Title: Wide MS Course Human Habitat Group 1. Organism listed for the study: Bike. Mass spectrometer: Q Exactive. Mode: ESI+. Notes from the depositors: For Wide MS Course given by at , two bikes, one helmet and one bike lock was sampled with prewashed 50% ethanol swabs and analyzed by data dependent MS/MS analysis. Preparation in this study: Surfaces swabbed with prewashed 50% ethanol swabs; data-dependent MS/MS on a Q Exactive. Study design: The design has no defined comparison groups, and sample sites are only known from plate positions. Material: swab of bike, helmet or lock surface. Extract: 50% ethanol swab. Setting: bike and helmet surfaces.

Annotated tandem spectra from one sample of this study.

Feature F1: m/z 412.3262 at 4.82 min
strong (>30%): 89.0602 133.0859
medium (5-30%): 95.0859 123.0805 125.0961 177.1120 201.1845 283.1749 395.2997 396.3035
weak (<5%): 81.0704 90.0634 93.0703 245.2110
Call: Likely formula C20H42O7 ([M+NH4]+, ion C20H46NO7+). Class: Organooxygen compounds.
Candidates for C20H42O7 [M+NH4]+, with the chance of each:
CCCCCCCCOCCOCCOCCOCCOCCOCCO: 0.38
CCCCC(CC)COCCOCCOCCOCCOCCOCCO: 0.04
other: 0.58
Peaks:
81.0704 C6H9+
89.0602 C4H9O2+
93.0703 C7H9+
95.0859 C7H11+
133.0859 C6H13O3+
177.1120 C8H17O4+
201.1845 C12H25O2+
283.1749 C12H27O7+
395.2997 C20H43O7+ loss of NH3

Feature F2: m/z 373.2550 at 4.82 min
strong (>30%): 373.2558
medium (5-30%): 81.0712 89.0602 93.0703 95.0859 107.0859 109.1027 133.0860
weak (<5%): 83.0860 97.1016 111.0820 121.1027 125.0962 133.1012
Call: Likely formula C18H38O6 ([M+Na]+, ion C18H38NaO6+). Class: Organooxygen compounds. This ion alone may not settle the call.
Peaks:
83.0860 C6H11+
89.0602 C4H9O2+
93.0703 C7H9+
95.0859 C7H11+
97.1016 C7H13+
107.0859 C8H11+
133.0860 C6H13O3+
133.1012 C10H13+
373.2558 precursor

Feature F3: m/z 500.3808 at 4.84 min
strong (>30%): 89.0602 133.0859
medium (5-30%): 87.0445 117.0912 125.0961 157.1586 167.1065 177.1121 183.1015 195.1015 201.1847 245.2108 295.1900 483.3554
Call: Likely formula C24H50O9 ([M+NH4]+, ion C24H54NO9+). Class: Organooxygen compounds.
Candidates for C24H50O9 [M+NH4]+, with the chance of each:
CCCCCCCCOCCOCCOCCOCCOCCOCCOCCOCCO: 0.37
other: 0.63
Peaks:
87.0445 C4H7O2+
89.0602 C4H9O2+
117.0912 C6H13O2+
133.0859 C6H13O3+
157.1586 C10H21O+
167.1065 C10H15O2+
177.1121 C8H17O4+
183.1015 C10H15O3+
195.1015 C11H15O3+
201.1847 C12H25O2+
245.2108 C14H29O3+
